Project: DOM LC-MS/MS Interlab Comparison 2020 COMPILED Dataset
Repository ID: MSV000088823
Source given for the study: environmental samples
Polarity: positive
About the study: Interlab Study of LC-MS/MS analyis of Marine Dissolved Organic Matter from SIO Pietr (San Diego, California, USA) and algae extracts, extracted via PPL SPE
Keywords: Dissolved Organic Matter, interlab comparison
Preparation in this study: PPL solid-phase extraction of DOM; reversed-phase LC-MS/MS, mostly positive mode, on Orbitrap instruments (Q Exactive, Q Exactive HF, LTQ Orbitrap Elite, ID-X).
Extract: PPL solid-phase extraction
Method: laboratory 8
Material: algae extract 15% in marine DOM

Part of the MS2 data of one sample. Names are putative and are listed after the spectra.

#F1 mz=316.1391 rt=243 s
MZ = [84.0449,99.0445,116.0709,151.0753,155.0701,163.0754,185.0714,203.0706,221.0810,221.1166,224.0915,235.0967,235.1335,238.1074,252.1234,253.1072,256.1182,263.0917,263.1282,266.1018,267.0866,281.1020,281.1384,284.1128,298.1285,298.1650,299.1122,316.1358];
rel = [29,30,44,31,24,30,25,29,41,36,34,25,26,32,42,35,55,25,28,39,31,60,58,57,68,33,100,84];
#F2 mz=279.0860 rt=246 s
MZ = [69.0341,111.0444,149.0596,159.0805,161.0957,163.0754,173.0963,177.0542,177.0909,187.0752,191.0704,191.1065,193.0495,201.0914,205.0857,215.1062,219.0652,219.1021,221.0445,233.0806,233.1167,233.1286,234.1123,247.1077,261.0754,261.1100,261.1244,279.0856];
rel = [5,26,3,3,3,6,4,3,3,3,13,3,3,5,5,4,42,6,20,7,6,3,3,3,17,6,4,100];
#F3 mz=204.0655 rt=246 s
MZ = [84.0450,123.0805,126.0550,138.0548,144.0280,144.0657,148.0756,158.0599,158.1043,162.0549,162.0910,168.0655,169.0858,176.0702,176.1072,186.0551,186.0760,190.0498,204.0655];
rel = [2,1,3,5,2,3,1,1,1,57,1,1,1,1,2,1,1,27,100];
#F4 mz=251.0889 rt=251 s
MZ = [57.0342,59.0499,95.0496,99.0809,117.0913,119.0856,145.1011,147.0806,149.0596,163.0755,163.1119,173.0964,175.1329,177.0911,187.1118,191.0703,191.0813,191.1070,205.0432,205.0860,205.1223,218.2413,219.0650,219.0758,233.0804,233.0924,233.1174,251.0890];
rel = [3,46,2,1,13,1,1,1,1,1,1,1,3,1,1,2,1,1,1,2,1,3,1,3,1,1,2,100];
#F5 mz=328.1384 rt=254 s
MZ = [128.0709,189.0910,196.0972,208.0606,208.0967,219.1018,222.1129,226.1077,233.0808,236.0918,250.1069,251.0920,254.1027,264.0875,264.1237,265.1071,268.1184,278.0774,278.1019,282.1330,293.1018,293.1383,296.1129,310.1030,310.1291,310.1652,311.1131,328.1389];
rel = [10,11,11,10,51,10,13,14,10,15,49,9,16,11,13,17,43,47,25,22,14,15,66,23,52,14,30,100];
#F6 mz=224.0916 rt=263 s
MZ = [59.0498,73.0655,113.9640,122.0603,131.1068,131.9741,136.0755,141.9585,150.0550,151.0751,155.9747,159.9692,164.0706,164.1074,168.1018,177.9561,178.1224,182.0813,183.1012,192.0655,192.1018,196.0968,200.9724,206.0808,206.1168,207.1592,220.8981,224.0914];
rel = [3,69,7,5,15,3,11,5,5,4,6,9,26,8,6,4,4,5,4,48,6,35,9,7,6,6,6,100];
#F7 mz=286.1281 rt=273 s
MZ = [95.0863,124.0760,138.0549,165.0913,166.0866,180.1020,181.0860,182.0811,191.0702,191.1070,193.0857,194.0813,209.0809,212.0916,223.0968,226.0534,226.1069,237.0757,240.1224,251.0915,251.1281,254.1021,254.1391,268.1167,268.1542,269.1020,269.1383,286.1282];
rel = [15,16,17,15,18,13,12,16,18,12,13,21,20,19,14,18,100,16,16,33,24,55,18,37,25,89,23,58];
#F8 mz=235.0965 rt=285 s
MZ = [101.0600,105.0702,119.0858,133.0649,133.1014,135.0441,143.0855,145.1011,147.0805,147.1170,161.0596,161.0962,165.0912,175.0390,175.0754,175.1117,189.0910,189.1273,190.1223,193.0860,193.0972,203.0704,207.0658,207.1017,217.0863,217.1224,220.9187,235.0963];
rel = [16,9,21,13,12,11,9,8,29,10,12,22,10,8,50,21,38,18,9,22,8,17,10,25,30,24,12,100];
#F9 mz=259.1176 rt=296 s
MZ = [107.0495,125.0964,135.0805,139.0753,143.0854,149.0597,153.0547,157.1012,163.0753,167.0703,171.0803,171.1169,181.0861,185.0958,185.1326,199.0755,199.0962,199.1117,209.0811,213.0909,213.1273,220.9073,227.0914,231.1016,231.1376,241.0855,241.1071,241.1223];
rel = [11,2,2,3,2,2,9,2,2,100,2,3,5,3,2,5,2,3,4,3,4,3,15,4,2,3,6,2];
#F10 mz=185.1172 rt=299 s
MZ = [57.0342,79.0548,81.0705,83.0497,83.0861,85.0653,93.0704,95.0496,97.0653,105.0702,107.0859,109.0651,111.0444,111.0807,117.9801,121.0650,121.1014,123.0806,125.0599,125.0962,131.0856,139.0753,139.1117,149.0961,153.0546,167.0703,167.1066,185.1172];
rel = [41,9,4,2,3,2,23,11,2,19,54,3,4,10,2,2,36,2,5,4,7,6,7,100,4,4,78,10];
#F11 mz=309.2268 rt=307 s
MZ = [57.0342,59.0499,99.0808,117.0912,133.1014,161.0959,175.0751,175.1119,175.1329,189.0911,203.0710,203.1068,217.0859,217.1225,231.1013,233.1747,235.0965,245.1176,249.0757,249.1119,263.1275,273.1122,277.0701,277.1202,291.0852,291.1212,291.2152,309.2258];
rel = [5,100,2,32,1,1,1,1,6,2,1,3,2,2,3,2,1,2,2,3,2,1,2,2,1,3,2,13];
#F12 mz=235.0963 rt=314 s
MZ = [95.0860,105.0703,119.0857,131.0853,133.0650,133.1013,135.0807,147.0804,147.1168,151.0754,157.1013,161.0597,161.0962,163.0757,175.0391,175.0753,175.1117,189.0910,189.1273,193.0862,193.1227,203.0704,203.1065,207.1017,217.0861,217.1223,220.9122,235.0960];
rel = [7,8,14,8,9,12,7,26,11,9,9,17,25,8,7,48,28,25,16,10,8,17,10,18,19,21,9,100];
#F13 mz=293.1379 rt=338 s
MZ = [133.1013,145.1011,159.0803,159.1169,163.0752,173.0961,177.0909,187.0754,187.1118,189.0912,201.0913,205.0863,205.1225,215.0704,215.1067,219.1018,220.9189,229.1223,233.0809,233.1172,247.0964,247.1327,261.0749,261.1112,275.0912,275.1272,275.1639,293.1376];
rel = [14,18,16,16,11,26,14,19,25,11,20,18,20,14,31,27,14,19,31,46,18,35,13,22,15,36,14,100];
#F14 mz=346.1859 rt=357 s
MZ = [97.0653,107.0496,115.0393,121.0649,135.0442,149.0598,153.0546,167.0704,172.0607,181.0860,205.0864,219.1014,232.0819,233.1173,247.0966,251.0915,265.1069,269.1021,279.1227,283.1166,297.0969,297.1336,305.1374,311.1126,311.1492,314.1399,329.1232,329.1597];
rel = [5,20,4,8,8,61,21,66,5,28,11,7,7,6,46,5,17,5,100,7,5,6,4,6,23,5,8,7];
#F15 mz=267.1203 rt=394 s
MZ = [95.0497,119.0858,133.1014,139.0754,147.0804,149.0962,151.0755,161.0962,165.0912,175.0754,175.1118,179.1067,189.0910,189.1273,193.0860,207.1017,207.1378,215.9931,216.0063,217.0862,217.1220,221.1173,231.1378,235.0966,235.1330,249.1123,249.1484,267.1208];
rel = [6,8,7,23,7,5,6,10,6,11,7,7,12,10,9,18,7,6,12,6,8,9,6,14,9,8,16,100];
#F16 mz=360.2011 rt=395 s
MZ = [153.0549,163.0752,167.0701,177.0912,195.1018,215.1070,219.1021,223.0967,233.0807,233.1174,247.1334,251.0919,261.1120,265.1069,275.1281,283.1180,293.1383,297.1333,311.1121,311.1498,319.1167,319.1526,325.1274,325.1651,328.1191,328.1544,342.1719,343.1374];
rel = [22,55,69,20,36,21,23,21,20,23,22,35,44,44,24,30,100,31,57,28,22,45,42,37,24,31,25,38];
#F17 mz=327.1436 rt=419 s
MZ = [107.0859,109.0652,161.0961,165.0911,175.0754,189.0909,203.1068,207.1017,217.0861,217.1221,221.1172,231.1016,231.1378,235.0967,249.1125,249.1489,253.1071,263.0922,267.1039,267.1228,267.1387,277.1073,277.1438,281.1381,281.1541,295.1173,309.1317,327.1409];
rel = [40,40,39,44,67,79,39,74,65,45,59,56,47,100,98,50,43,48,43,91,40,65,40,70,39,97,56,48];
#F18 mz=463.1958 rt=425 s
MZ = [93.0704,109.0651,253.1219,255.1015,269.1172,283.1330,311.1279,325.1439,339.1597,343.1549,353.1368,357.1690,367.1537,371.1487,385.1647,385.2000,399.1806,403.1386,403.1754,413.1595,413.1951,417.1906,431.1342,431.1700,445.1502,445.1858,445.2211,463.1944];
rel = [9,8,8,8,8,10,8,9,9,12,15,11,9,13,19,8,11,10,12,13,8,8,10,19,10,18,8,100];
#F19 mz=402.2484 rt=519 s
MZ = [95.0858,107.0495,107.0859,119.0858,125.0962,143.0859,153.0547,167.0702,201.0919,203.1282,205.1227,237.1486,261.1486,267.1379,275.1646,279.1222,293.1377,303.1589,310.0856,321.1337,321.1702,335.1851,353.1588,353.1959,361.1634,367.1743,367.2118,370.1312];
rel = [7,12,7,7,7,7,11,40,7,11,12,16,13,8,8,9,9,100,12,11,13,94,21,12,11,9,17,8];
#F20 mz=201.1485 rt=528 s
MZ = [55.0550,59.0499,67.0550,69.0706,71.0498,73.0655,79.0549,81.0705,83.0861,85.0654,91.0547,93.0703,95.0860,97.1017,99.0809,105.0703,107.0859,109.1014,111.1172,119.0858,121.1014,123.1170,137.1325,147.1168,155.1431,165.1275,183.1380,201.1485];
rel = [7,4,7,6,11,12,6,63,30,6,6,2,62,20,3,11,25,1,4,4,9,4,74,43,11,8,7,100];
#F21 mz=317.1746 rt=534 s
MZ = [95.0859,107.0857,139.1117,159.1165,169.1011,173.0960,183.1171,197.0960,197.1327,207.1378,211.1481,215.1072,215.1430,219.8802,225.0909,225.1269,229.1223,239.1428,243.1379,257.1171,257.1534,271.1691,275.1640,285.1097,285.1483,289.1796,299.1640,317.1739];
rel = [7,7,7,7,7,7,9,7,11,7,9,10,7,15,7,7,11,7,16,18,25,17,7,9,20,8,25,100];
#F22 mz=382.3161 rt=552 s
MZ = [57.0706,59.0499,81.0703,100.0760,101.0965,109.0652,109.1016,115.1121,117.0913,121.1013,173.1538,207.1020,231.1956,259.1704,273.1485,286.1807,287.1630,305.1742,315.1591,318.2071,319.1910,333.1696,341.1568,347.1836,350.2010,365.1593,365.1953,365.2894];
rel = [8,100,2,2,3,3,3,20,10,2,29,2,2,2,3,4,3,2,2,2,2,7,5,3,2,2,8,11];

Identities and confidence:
F1 (316.1391): The ion is C14H22NO7+.
Peaks: m/z 84.0449 C4H6NO+ | m/z 99.0445 C5H7O2+ | m/z 116.0709 C5H10NO2+ | m/z 151.0753 C9H11O2+ | m/z 155.0701 C8H11O3+ | m/z 163.0754 C10H11O2+ | m/z 203.0706 C12H11O3+ | m/z 221.0810 C12H13O4+ (C2H9NO3 lost) | m/z 224.0915 C11H14NO4+ (C3H8O3 lost) | m/z 235.0967 C13H15O4+ (CH7NO3 lost) | m/z 238.1074 C12H16NO4+ (C2H6O3 lost) | m/z 252.1234 C13H18NO4+ (CH2O2 + H2O lost) | m/z 253.1072 C13H17O5+ (CH5NO2 lost) | m/z 256.1182 C12H18NO5+ (C2H4O2 lost) | m/z 263.0917 C14H15O5+ (2 H2O + NH3 lost) | m/z 267.0866 C13H15O6+ (CH7NO lost) | m/z 281.1020 C14H17O6+ (H2O + NH3 lost) | m/z 284.1128 C13H18NO6+ (CH4O lost) | m/z 298.1285 C14H20NO6+ (H2O lost) | m/z 299.1122 C14H19O7+ (NH3 lost)
F2 (279.0860): The ion is C14H15O6+.
Peaks: m/z 69.0341 C4H5O+ | m/z 111.0444 C6H7O2+ | m/z 149.0596 C9H9O2+ | m/z 159.0805 C11H11O+ | m/z 161.0957 C11H13O+ | m/z 163.0754 C10H11O2+ | m/z 173.0963 C12H13O+ | m/z 177.0542 C10H9O3+ | m/z 177.0909 C11H13O2+ | m/z 187.0752 C12H11O2+ (C2H4O4 lost) | m/z 191.0704 C11H11O3+ (C3H4O3 lost) | m/z 191.1065 C12H15O2+ (C2O4 lost) | m/z 193.0495 C10H9O4+ (C4H6O2 lost) | m/z 201.0914 C13H13O2+ (CH2O4 lost) | m/z 205.0857 C12H13O3+ (C2H2O3 lost) | m/z 219.0652 C12H11O4+ (C2H4O2 lost) | m/z 221.0445 C11H9O5+ (C3H6O lost) | m/z 233.0806 C13H13O4+ (CH2O2 lost) | m/z 261.0754 C14H13O5+ (H2O lost) | m/z 279.0856 precursor
F3 (204.0655): Likely formula C11H9NO3 ([M+H]+, ion C11H10NO3+).
Peaks: m/z 138.0548 C7H8NO2+ (C4H2O lost) | m/z 162.0549 C9H8NO2+ (C2H2O lost) | m/z 190.0498 C10H8NO3+ (CH2 lost) | m/z 204.0655 precursor
Possible structures for C11H9NO3 [M+H]+ (probability): methyl 4-oxo-1H-quinoline-2-carboxylate, COC(=O)c1cc(=O)c2ccccc2[nH]1 0.25 | something else 0.75
F4 (251.0889): The ion is C11H16NaO5+. This ion alone may not settle the call.
Peaks: m/z 57.0342 C3H5O+ | m/z 59.0499 C3H7O+ | m/z 95.0496 C6H7O+ | m/z 117.0913 C6H13O2+ | m/z 191.0703 C11H11O3+ (H5NaO2 lost) | m/z 251.0890 precursor
F5 (328.1384): The ion is C15H22NO7+.
Peaks: m/z 128.0709 C6H10NO2+ | m/z 189.0910 C12H13O2+ | m/z 196.0972 C10H14NO3+ | m/z 208.0606 C10H10NO4+ | m/z 208.0967 C11H14NO3+ | m/z 219.1018 C13H15O3+ | m/z 222.1129 C12H16NO3+ | m/z 226.1077 C11H16NO4+ | m/z 233.0808 C13H13O4+ (C2H9NO3 lost) | m/z 236.0918 C12H14NO4+ (C3H8O3 lost) | m/z 250.1069 C13H16NO4+ (C2H6O3 lost) | m/z 251.0920 C13H15O5+ (C2H7NO2 lost) | m/z 254.1027 C12H16NO5+ (C3H6O2 lost) | m/z 264.0875 C13H14NO5+ (C2H8O2 lost) | m/z 264.1237 C14H18NO4+ (CH2O2 + H2O lost) | m/z 265.1071 C14H17O5+ (CH5NO2 lost) | m/z 268.1184 C13H18NO5+ (C2H4O2 lost) | m/z 278.1019 C14H16NO5+ (CH6O2 lost) | m/z 293.1018 C15H17O6+ (H2O + NH3 lost) | m/z 296.1129 C14H18NO6+ (CH4O lost) | m/z 310.1291 C15H20NO6+ (H2O lost) | m/z 311.1131 C15H19O7+ (NH3 lost) | m/z 328.1389 precursor
F6 (224.0916): The ion is C11H14NO4+.
Peaks: m/z 59.0498 C3H7O+ | m/z 73.0655 C4H9O+ | m/z 122.0603 C7H8NO+ | m/z 136.0755 C8H10NO+ (C3H4O3 lost) | m/z 150.0550 C8H8NO2+ (C3H6O2 lost) | m/z 151.0751 C9H11O2+ (C2H3NO2 lost) | m/z 164.0706 C9H10NO2+ (C2H4O2 lost) | m/z 168.1018 C9H14NO2+ (C2O2 lost) | m/z 182.0813 C9H12NO3+ (C2H2O lost) | m/z 192.0655 C10H10NO3+ (CH4O lost) | m/z 196.0968 C10H14NO3+ (CO lost) | m/z 206.0808 C11H12NO3+ (H2O lost) | m/z 224.0914 precursor
F7 (286.1281): The ion is C13H20NO6+.
Peaks: m/z 95.0863 C7H11+ | m/z 124.0760 C7H10NO+ | m/z 138.0549 C7H8NO2+ | m/z 165.0913 C10H13O2+ | m/z 166.0866 C9H12NO2+ | m/z 180.1020 C10H14NO2+ | m/z 181.0860 C10H13O3+ | m/z 182.0811 C9H12NO3+ | m/z 191.0702 C11H11O3+ (C2H9NO3 lost) | m/z 191.1070 C12H15O2+ (CH5NO4 lost) | m/z 193.0857 C11H13O3+ (C2H7NO3 lost) | m/z 194.0813 C10H12NO3+ (C3H8O3 lost) | m/z 209.0809 C11H13O4+ (C2H7NO2 lost) | m/z 212.0916 C10H14NO4+ (C3H6O2 lost) | m/z 223.0968 C12H15O4+ (CH5NO2 lost) | m/z 226.1069 C11H16NO4+ (C2H4O2 lost) | m/z 237.0757 C12H13O5+ (CH7NO lost) | m/z 251.0915 C13H15O5+ (H2O + NH3 lost) | m/z 254.1021 C12H16NO5+ (CH4O lost) | m/z 269.1020 C13H17O6+ (NH3 lost) | m/z 286.1282 precursor
F8 (235.0965): The ion is C13H15O4+.
Peaks: m/z 101.0600 C5H9O2+ | m/z 105.0702 C8H9+ | m/z 119.0858 C9H11+ | m/z 133.0649 C9H9O+ | m/z 133.1014 C10H13+ | m/z 135.0441 C8H7O2+ | m/z 143.0855 C11H11+ (C2H4O4 lost) | m/z 145.1011 C11H13+ (C2H2O4 lost) | m/z 147.0805 C10H11O+ (C3H4O3 lost) | m/z 147.1170 C11H15+ (C2O4 lost) | m/z 161.0596 C10H9O2+ (C3H6O2 lost) | m/z 161.0962 C11H13O+ (C2H2O3 lost) | m/z 165.0912 C10H13O2+ (C3H2O2 lost) | m/z 175.0390 C10H7O3+ (C3H8O lost) | m/z 175.0754 C11H11O2+ (C2H4O2 lost) | m/z 189.0910 C12H13O2+ (CH2O2 lost) | m/z 193.0860 C11H13O3+ (C2H2O lost) | m/z 203.0704 C12H11O3+ (CH4O lost) | m/z 207.0658 C11H11O4+ (C2H4 lost) | m/z 207.1017 C12H15O3+ (CO lost) | m/z 217.0863 C13H13O3+ (H2O lost) | m/z 235.0963 precursor
F9 (259.1176): Likely formula C12H18O6 ([M+H]+, ion C12H19O6+).
Peaks: m/z 107.0495 C7H7O+ | m/z 153.0547 C8H9O3+ | m/z 167.0703 C9H11O3+ (C3H8O3 lost) | m/z 181.0861 C10H13O3+ (C2H6O3 lost) | m/z 209.0811 C11H13O4+ (CH6O2 lost) | m/z 227.0914 C11H15O5+ (CH4O lost) | m/z 241.1071 C12H17O5+ (H2O lost)
F10 (185.1172): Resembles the [M+H]+ spectrum of Loliolide (CC1(C)CC(O)CC2(C)OC(=O)C=C12, m/z 197.1172); the precursor differs by -C. (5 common, 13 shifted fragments) Formula C10H16O3, [M+H]+. The scaffold is a hypothesis.
Peaks: m/z 79.0548 C6H7+ | m/z 81.0705 C6H9+ | m/z 83.0497 C5H7O+ | m/z 83.0861 C6H11+ | m/z 93.0704 C7H9+ (C3H8O3 lost) | m/z 95.0496 C6H7O+ (C4H10O2 lost) | m/z 97.0653 C6H9O+ (C4H8O2 lost) | m/z 105.0702 C8H9+ (C2H8O3 lost) | m/z 107.0859 C8H11+ (C2H6O3 lost) | m/z 109.0651 C7H9O+ (C3H8O2 lost) | m/z 111.0444 C6H7O2+ (C4H10O lost) | m/z 111.0807 C7H11O+ (C3H6O2 lost) | m/z 121.0650 C8H9O+ (C2H8O2 lost) | m/z 121.1014 C9H13+ (CH2O2 + H2O lost) | m/z 123.0806 C8H11O+ (C2H6O2 lost) | m/z 125.0599 C7H9O2+ (C3H8O lost) | m/z 125.0962 C8H13O+ (C2H4O2 lost) | m/z 131.0856 C10H11+ (3 H2O lost) | m/z 139.0753 C8H11O2+ (C2H6O lost) | m/z 139.1117 C9H15O+ (CH2O2 lost) | m/z 149.0961 C10H13O+ (2 H2O lost) | m/z 167.1066 C10H15O2+ (H2O lost) | m/z 185.1172 precursor
F11 (309.2268): Likely formula C15H32O6 ([M+H]+, ion C15H33O6+). Likely class: Organooxygen compounds.
Peaks: m/z 57.0342 C3H5O+ | m/z 59.0499 C3H7O+ | m/z 117.0912 C6H13O2+ | m/z 175.1329 C9H19O3+ | m/z 309.2258 precursor
Possible structures for C15H32O6 [M+H]+ (probability): PPG (5), CC(O)COC(C)COC(C)COC(C)COC(C)CO 0.28 | CC(O)COCC(C)OC(C)COCC(C)OC(C)CO 0.08 | CC(O)COC(C)COCC(C)OCC(C)OCC(C)O 0.04 | OCCCOCCCOCCCOCCCOCCCO 0.03 | something else 0.57
F12 (235.0963): The ion is C13H15O4+.
Peaks: m/z 95.0860 C7H11+ | m/z 105.0703 C8H9+ | m/z 119.0857 C9H11+ | m/z 131.0853 C10H11+ | m/z 133.0650 C9H9O+ | m/z 133.1013 C10H13+ | m/z 135.0807 C9H11O+ | m/z 147.0804 C10H11O+ (C3H4O3 lost) | m/z 147.1168 C11H15+ (C2O4 lost) | m/z 151.0754 C9H11O2+ (C4H4O2 lost) | m/z 157.1013 C12H13+ (CH2O4 lost) | m/z 161.0597 C10H9O2+ (C3H6O2 lost) | m/z 161.0962 C11H13O+ (C2H2O3 lost) | m/z 163.0757 C10H11O2+ (C3H4O2 lost) | m/z 175.0391 C10H7O3+ (C3H8O lost) | m/z 175.0753 C11H11O2+ (C2H4O2 lost) | m/z 189.0910 C12H13O2+ (CH2O2 lost) | m/z 193.0862 C11H13O3+ (C2H2O lost) | m/z 203.0704 C12H11O3+ (CH4O lost) | m/z 207.1017 C12H15O3+ (CO lost) | m/z 217.0861 C13H13O3+ (H2O lost) | m/z 235.0960 precursor
F13 (293.1379): The ion is C16H21O5+.
Peaks: m/z 133.1013 C10H13+ | m/z 145.1011 C11H13+ | m/z 159.0803 C11H11O+ | m/z 159.1169 C12H15+ | m/z 163.0752 C10H11O2+ | m/z 173.0961 C12H13O+ | m/z 177.0909 C11H13O2+ | m/z 187.0754 C12H11O2+ | m/z 187.1118 C13H15O+ | m/z 189.0912 C12H13O2+ | m/z 201.0913 C13H13O2+ (C3H8O3 lost) | m/z 205.0863 C12H13O3+ (C4H8O2 lost) | m/z 205.1225 C13H17O2+ (C3H4O3 lost) | m/z 215.0704 C13H11O3+ (C3H10O2 lost) | m/z 215.1067 C14H15O2+ (C2H6O3 lost) | m/z 219.1018 C13H15O3+ (C3H6O2 lost) | m/z 229.1223 C15H17O2+ (CH2O2 + H2O lost) | m/z 233.0809 C13H13O4+ (C3H8O lost) | m/z 233.1172 C14H17O3+ (C2H4O2 lost) | m/z 247.0964 C14H15O4+ (C2H6O lost) | m/z 247.1327 C15H19O3+ (CH2O2 lost) | m/z 293.1376 precursor
F14 (346.1859): Likely formula C16H24O7 ([M+NH4]+, ion C16H28NO7+).
Peaks: m/z 97.0653 C6H9O+ | m/z 107.0496 C7H7O+ | m/z 115.0393 C5H7O3+ | m/z 121.0649 C8H9O+ | m/z 135.0442 C8H7O2+ | m/z 149.0598 C9H9O2+ | m/z 153.0546 C8H9O3+ | m/z 167.0704 C9H11O3+ | m/z 172.0607 C7H10NO4+ | m/z 181.0860 C10H13O3+ | m/z 219.1014 C13H15O3+ | m/z 232.0819 C9H14NO6+ | m/z 233.1173 C14H17O3+ | m/z 247.0966 C14H15O4+ (C2H13NO3 lost) | m/z 251.0915 C13H15O5+ (C3H13NO2 lost) | m/z 265.1069 C14H17O5+ (C2H11NO2 lost) | m/z 269.1021 C13H17O6+ (C3H11NO lost) | m/z 279.1227 C15H19O5+ (CH9NO2 lost) | m/z 297.1336 C15H21O6+ (CH7NO lost) | m/z 311.1492 C16H23O6+ (H2O + NH3 lost) | m/z 329.1597 C16H25O7+ (NH3 lost)
F15 (267.1203): The ion is C12H20NaO5+. This ion alone may not settle the call.
Peaks: m/z 95.0497 C6H7O+ | m/z 119.0858 C9H11+ | m/z 133.1014 C10H13+ | m/z 139.0754 C8H11O2+ | m/z 147.0804 C10H11O+ | m/z 149.0962 C10H13O+ | m/z 151.0755 C9H11O2+ | m/z 161.0962 C11H13O+ | m/z 165.0912 C10H13O2+ | m/z 175.0754 C11H11O2+ (CH9NaO3 lost) | m/z 175.1118 C12H15O+ (H5NaO4 lost) | m/z 179.1067 C11H15O2+ (CH5NaO3 lost) | m/z 189.0910 C12H13O2+ (H7NaO3 lost) | m/z 193.0860 C11H13O3+ (CH7NaO2 lost) | m/z 207.1017 C12H15O3+ (H5NaO2 lost) | m/z 267.1208 precursor
F16 (360.2011): Likely formula C17H26O7 ([M+NH4]+, ion C17H30NO7+).
Peaks: m/z 153.0549 C8H9O3+ | m/z 163.0752 C10H11O2+ | m/z 167.0701 C9H11O3+ | m/z 177.0912 C11H13O2+ | m/z 195.1018 C11H15O3+ | m/z 215.1070 C14H15O2+ | m/z 233.1174 C14H17O3+ | m/z 247.1334 C15H19O3+ | m/z 261.1120 C15H17O4+ (C2H13NO3 lost) | m/z 265.1069 C14H17O5+ (C3H13NO2 lost) | m/z 275.1281 C16H19O4+ (CH11NO3 lost) | m/z 283.1180 C14H19O6+ (C3H11NO lost) | m/z 293.1383 C16H21O5+ (CH9NO2 lost) | m/z 297.1333 C15H21O6+ (C2H9NO lost) | m/z 311.1498 C16H23O6+ (CH7NO lost) | m/z 325.1651 C17H25O6+ (H2O + NH3 lost)
F17 (327.1436): Likely formula C16H22O7 ([M+H]+, ion C16H23O7+).
Peaks: m/z 107.0859 C8H11+ | m/z 109.0652 C7H9O+ | m/z 161.0961 C11H13O+ | m/z 165.0911 C10H13O2+ | m/z 175.0754 C11H11O2+ | m/z 189.0909 C12H13O2+ | m/z 203.1068 C13H15O2+ | m/z 207.1017 C12H15O3+ | m/z 217.0861 C13H13O3+ | m/z 217.1221 C14H17O2+ | m/z 221.1172 C13H17O3+ | m/z 231.1016 C14H15O3+ (C2H8O4 lost) | m/z 231.1378 C15H19O2+ (CH4O5 lost) | m/z 235.0967 C13H15O4+ (C3H8O3 lost) | m/z 249.1125 C14H17O4+ (C2H6O3 lost) | m/z 249.1489 C15H21O3+ (CH2O4 lost) | m/z 253.1071 C13H17O5+ (C3H6O2 lost) | m/z 263.0922 C14H15O5+ (C2H8O2 lost) | m/z 267.1228 C14H19O5+ (C2H4O2 lost) | m/z 277.1073 C15H17O5+ (CH6O2 lost) | m/z 281.1381 C15H21O5+ (CH2O2 lost) | m/z 295.1173 C15H19O6+ (CH4O lost) | m/z 327.1409 precursor
F18 (463.1958): The ion is C24H31O9+.
Peaks: m/z 93.0704 C7H9+ | m/z 109.0651 C7H9O+ | m/z 253.1219 C17H17O2+ | m/z 255.1015 C16H15O3+ | m/z 269.1172 C17H17O3+ | m/z 283.1330 C18H19O3+ | m/z 311.1279 C19H19O4+ | m/z 325.1439 C20H21O4+ | m/z 339.1597 C21H23O4+ | m/z 343.1549 C20H23O5+ | m/z 367.1537 C22H23O5+ (C2H8O4 lost) | m/z 371.1487 C21H23O6+ (C3H8O3 lost) | m/z 385.1647 C22H25O6+ (C2H6O3 lost) | m/z 399.1806 C23H27O6+ (CH2O2 + H2O lost) | m/z 403.1386 C21H23O8+ (C3H8O lost) | m/z 403.1754 C22H27O7+ (C2H4O2 lost) | m/z 413.1595 C23H25O7+ (CH6O2 lost) | m/z 417.1906 C23H29O7+ (CH2O2 lost) | m/z 431.1700 C23H27O8+ (CH4O lost) | m/z 445.1858 C24H29O8+ (H2O lost) | m/z 463.1944 precursor
Possible structures for C24H30O9 [M+H]+ (probability): COC(=O)C1CC(OC(C)=O)C(=O)C2C1(C)CCC1C(=O)OC(C(O)c3ccco3)CC12C 0.19 | Retrocalamin, COC(=O)CC(O)C1(C)CC(=O)C(O)C2(C)C1CCC1(C)C(c3ccoc3)OC(=O)C3OC312 0.06 | COC(=O)C1CC(OC(C)=O)C(=O)C2C1(C)CCC1C(=O)OC(c3ccoc3CO)CC12C 0.03 | something else 0.72
F19 (402.2484): Likely formula C20H32O7 ([M+NH4]+, ion C20H36NO7+).
Peaks: m/z 95.0858 C7H11+ | m/z 107.0495 C7H7O+ | m/z 107.0859 C8H11+ | m/z 119.0858 C9H11+ | m/z 125.0962 C8H13O+ | m/z 143.0859 C11H11+ | m/z 153.0547 C8H9O3+ | m/z 167.0702 C9H11O3+ | m/z 201.0919 C13H13O2+ | m/z 203.1282 C10H19O4+ | m/z 205.1227 C13H17O2+ | m/z 237.1486 C14H21O3+ | m/z 275.1646 C17H23O3+ | m/z 303.1589 C18H23O4+ (C2H13NO3 lost) | m/z 321.1702 C18H25O5+ (C2H11NO2 lost) | m/z 335.1851 C19H27O5+ (CH9NO2 lost) | m/z 353.1959 C19H29O6+ (CH7NO lost) | m/z 367.2118 C20H31O6+ (H2O + NH3 lost)
F20 (201.1485): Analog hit: Brassylic acid | O=C(O)CCCCCCCCCCCC(=O)O | [M+H-H2O]+ | delta -26.0157 | -C2H2. (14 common, 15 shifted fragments) Ion formula C11H21O3+. The scaffold is a hypothesis.
Peaks: m/z 55.0550 C4H7+ | m/z 59.0499 C3H7O+ | m/z 67.0550 C5H7+ | m/z 69.0706 C5H9+ | m/z 71.0498 C4H7O+ | m/z 73.0655 C4H9O+ | m/z 79.0549 C6H7+ | m/z 81.0705 C6H9+ | m/z 83.0861 C6H11+ | m/z 85.0654 C5H9O+ | m/z 91.0547 C7H7+ | m/z 93.0703 C7H9+ | m/z 95.0860 C7H11+ | m/z 97.1017 C7H13+ | m/z 99.0809 C6H11O+ | m/z 105.0703 C8H9+ (C3H12O3 lost) | m/z 107.0859 C8H11+ (C3H10O3 lost) | m/z 109.1014 C8H13+ (C3H8O3 lost) | m/z 111.1172 C8H15+ (C3H6O3 lost) | m/z 119.0858 C9H11+ (C2H10O3 lost) | m/z 121.1014 C9H13+ (C2H8O3 lost) | m/z 123.1170 C9H15+ (C2H6O3 lost) | m/z 137.1325 C10H17+ (CH2O2 + H2O lost) | m/z 147.1168 C11H15+ (3 H2O lost) | m/z 155.1431 C10H19O+ (CH2O2 lost) | m/z 165.1275 C11H17O+ (2 H2O lost) | m/z 183.1380 C11H19O2+ (H2O lost) | m/z 201.1485 precursor
F21 (317.1746): The ion is C19H25O4+.
Peaks: m/z 95.0859 C7H11+ | m/z 107.0857 C8H11+ | m/z 139.1117 C9H15O+ | m/z 159.1165 C12H15+ | m/z 169.1011 C13H13+ | m/z 173.0960 C12H13O+ | m/z 183.1171 C14H15+ | m/z 197.0960 C14H13O+ | m/z 197.1327 C15H17+ | m/z 207.1378 C13H19O2+ | m/z 211.1481 C16H19+ | m/z 215.1072 C14H15O2+ | m/z 215.1430 C15H19O+ | m/z 225.1269 C16H17O+ (C3H8O3 lost) | m/z 229.1223 C15H17O2+ (C4H8O2 lost) | m/z 239.1428 C17H19O+ (C2H6O3 lost) | m/z 243.1379 C16H19O2+ (C3H6O2 lost) | m/z 257.1171 C16H17O3+ (C3H8O lost) | m/z 257.1534 C17H21O2+ (C2H4O2 lost) | m/z 271.1691 C18H23O2+ (CH2O2 lost) | m/z 275.1640 C17H23O3+ (C2H2O lost) | m/z 285.1483 C18H21O3+ (CH4O lost) | m/z 289.1796 C18H25O3+ (CO lost) | m/z 299.1640 C19H23O3+ (H2O lost) | m/z 317.1739 precursor
F22 (382.3161): Likely formula C19H40O6 ([M+NH4]+, ion C19H44NO6+). Likely class: Organooxygen compounds.
Peaks: m/z 57.0706 C4H9+ | m/z 59.0499 C3H7O+ | m/z 115.1121 C7H15O+ | m/z 117.0913 C6H13O2+ | m/z 173.1538 C10H21O2+ | m/z 365.2894 C19H41O6+ (NH3 lost)
Possible structures for C19H40O6 [M+NH4]+ (probability): 5,8,11,14-tetramethyl-4,7,10,13,16-pentaoxaicosan-2-ol, CCCCOCC(C)OCC(C)OCC(C)OCC(C)OCC(C)O 0.21 | CCCCOC(C)COC(C)COC(C)COC(C)COC(C)CO 0.10 | CC(C)COC(C)COC(C)COC(C)COC(C)COC(C)CO 0.06 | something else 0.63
